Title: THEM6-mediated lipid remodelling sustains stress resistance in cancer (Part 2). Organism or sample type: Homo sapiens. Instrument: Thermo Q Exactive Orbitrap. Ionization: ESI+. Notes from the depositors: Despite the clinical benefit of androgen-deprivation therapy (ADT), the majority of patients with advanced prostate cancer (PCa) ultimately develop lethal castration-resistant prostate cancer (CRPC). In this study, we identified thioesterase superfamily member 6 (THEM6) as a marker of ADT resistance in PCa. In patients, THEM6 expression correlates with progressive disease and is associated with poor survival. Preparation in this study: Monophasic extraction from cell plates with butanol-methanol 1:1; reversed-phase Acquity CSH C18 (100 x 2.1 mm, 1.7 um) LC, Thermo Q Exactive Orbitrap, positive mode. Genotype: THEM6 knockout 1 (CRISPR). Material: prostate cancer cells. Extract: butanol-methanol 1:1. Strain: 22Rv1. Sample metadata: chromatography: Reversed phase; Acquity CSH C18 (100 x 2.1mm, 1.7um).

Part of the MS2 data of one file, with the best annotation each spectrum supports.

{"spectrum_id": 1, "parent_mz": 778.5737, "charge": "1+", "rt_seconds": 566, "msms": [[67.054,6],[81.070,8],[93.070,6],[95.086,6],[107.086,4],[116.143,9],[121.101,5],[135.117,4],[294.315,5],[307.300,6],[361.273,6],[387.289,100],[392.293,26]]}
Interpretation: The ion is C45H81NO7P+. Class: Glycerophospholipids.
Assigned peaks: 67.054: C5H7+ | 81.070: C6H9+ | 93.070: C7H9+ | 95.086: C7H11+ | 107.086: C8H11+ | 116.143: C7H18N+ | 121.101: C9H13+ | 135.117: C10H15+ | 294.315: C20H40N+ | 307.300: C21H39O+ | 361.273: C23H37O3+ | 387.289: C25H39O3+ | 392.293: C20H43NO4P+

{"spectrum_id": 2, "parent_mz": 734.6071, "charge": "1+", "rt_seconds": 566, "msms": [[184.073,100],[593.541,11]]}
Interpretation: Lipid: PC O-33:0 (C41H84NO7P, [M+H]+).
Assigned peaks: 184.073: C5H15NO4P+

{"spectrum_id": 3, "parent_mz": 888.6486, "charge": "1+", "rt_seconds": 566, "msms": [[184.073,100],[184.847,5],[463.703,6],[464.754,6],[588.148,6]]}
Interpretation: Fragments are those of a phosphatidylcholine. Mass fits PC 44:7, C52H90NO8P, as [M+H]+.
Assigned peaks: 184.073: C5H15NO4P+

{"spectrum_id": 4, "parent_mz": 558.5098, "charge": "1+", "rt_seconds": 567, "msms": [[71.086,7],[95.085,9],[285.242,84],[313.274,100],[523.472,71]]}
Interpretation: Head-group and chain ions give diacylglycerol: DG 14:0_16:0, C33H64O5, [M+NH4]+.
Assigned peaks: 71.086: C5H11+ | 95.085: C7H11+ | 285.242: C17H33O3+ | 313.274: C19H37O3+ | 523.472: C33H63O4+ (H2O + NH3 lost)

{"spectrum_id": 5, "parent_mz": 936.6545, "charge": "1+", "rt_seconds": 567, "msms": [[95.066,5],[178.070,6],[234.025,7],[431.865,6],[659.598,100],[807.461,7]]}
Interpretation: Fragments are those of a phosphatidylinositol. Mass fits PI 40:2, C49H91O13P, as [M+NH4]+.
Assigned peaks: 234.025: C7H8NO8+ | 659.598: C43H79O4+

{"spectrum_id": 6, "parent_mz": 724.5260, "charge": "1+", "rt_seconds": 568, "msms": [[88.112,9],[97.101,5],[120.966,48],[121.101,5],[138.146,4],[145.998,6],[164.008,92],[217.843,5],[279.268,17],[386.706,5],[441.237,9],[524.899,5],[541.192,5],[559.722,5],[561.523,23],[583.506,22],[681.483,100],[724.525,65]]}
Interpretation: C39H76NNaO7P+; most likely C39H76NO7P as [M+Na]+. No structure assigned. Class: Glycerophospholipids.
Assigned peaks: 88.112: C5H14N+ | 97.101: C7H13+ | 121.101: C9H13+ | 145.998: C2H6NNaO3P+ | 164.008: C2H8NNaO4P+ | 279.268: C19H35O+ | 441.237: C21H39NaO6P+ | 583.506: C37H68NaO3+ | 681.483: C37H71NaO7P+ (C2H5N lost) | 724.525: C39H76NNaO7P+ (precursor)

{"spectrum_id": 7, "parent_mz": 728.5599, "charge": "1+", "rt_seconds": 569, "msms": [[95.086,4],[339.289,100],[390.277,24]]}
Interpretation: The ion is C41H79NO7P+. Class: Glycerophospholipids.
Assigned peaks: 95.086: C7H11+ | 339.289: C21H39O3+ | 390.277: C20H41NO4P+

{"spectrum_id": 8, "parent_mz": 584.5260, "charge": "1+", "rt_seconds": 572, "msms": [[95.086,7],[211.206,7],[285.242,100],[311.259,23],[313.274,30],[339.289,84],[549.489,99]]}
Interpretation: Head-group and chain ions give diacylglycerol: DG 14:0_18:1, C35H66O5, [M+NH4]+. Double-bond positions are not determined.
Assigned peaks: 95.086: C7H11+ | 211.206: C14H27O+ | 285.242: C17H33O3+ | 311.259: C19H35O3+ | 313.274: C19H37O3+ | 339.289: C21H39O3+ | 549.489: C35H65O4+ (H2O + NH3 lost)

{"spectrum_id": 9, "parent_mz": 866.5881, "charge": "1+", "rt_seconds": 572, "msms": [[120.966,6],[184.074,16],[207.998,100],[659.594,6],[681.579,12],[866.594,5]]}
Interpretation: Lipid PS 40:2 (C46H86NO10P, [M+Na]+); chains and positions are not fixed.
Assigned peaks: 207.998: C3H8NNaO6P+ | 659.594: C41H80NaO4+ | 866.594: C46H86NNaO10P+ (precursor)

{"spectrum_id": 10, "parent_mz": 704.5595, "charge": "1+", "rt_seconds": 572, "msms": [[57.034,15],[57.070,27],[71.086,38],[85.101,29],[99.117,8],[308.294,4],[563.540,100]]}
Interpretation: The ion is C39H79NO7P+. Class: Glycerophospholipids.
Assigned peaks: 57.034: C3H5O+ | 57.070: C4H9+ | 71.086: C5H11+ | 85.101: C6H13+ | 99.117: C7H15+ | 308.294: C20H38NO+ | 563.540: C37H71O3+

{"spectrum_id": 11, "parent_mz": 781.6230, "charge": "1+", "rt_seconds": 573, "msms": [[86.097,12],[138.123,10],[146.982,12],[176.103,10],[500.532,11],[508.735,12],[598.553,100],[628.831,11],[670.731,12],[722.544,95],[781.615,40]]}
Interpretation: C43H87N2NaO6P+; most likely C43H87N2O6P as [M+Na]+. No structure assigned. Class: Sphingolipids.
Assigned peaks: 86.097: C5H12N+ | 146.982: C2H5NaO4P+ | 598.553: C38H73NNaO2+ | 722.544: C40H78NNaO6P+ (C3H9N lost) | 781.615: C43H87N2NaO6P+ (precursor)

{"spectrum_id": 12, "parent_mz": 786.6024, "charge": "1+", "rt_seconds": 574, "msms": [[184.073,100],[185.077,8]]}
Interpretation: The ion is C44H85NO8P+. Class: Glycerophospholipids.
Assigned peaks: 184.073: C5H15NO4P+

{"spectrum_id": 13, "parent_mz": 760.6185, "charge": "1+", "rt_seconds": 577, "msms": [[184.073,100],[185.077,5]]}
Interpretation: Lipid PC O-35:1 (C43H86NO7P, [M+H]+); chains and positions are not fixed.
Assigned peaks: 184.073: C5H15NO4P+

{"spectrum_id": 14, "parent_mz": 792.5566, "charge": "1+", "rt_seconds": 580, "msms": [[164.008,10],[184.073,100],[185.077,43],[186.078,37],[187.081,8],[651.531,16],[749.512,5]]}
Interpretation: The ion is C45H79NO8P+. Class: Glycerophospholipids.
Assigned peaks: 184.073: C5H15NO4P+ | 749.512: C43H74O8P+ (C2H5N lost)

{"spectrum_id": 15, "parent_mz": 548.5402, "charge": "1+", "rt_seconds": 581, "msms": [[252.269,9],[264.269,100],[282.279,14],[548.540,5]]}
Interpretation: Fragments are those of a ceramide. Mass fits Cer 18:1;O2/18:0, C36H71NO3, as [M+H-H2O]+.
Assigned peaks: 252.269: C17H34N+ | 264.269: C18H34N+ | 282.279: C18H36NO+ | 548.540: C36H70NO2+ (precursor)

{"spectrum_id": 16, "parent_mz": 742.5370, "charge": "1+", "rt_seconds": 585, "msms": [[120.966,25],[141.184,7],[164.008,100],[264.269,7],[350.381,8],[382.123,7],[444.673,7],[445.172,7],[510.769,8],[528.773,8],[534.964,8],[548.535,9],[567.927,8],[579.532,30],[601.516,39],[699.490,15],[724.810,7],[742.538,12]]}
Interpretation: Lipid PE 34:0 (C39H78NO8P, [M+Na]+); chains and positions are not fixed. Another ion of the same compound would help confirm this.
Assigned peaks: 164.008: C2H8NNaO4P+ | 264.269: C18H34N+ | 548.535: C34H71NNaO2+ | 579.532: C35H72NaO4+ | 601.516: C37H70NaO4+ | 742.538: C39H78NNaO8P+ (precursor)

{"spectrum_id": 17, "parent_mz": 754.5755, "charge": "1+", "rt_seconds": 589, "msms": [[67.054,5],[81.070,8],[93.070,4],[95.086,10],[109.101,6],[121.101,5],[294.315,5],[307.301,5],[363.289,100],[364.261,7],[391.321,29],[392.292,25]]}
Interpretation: The ion is C43H81NO7P+. Class: Glycerophospholipids.
Assigned peaks: 67.054: C5H7+ | 81.070: C6H9+ | 93.070: C7H9+ | 95.086: C7H11+ | 109.101: C8H13+ | 121.101: C9H13+ | 294.315: C20H40N+ | 307.301: C21H39O+ | 363.289: C23H39O3+ | 364.261: C18H39NO4P+ | 391.321: C25H43O3+ | 392.292: C20H43NO4P+

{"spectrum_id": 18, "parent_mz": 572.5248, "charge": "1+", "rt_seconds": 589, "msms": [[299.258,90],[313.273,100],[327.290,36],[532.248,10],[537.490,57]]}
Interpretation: diacylglycerol; DG 31:0; C34H66O5; [M+NH4]+.
Assigned peaks: 299.258: C18H35O3+ | 313.273: C19H37O3+ | 327.290: C20H39O3+ | 537.490: C34H65O4+ (H2O + NH3 lost)

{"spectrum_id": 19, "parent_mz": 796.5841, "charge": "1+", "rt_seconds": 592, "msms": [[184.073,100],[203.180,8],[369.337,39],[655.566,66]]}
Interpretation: The ion is C45H83NO8P+. Class: Glycerophospholipids.
Assigned peaks: 184.073: C5H15NO4P+ | 203.180: C15H23+ | 369.337: C23H45O3+ | 655.566: C43H75O4+

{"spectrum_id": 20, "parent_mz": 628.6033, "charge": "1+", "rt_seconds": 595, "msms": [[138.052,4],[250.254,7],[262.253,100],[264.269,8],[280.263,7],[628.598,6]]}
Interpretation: The ion is C42H78NO2+.
Assigned peaks: 250.254: C17H32N+ | 262.253: C18H32N+ | 264.269: C18H34N+ | 280.263: C18H34NO+ | 628.598: C42H78NO2+ (precursor)
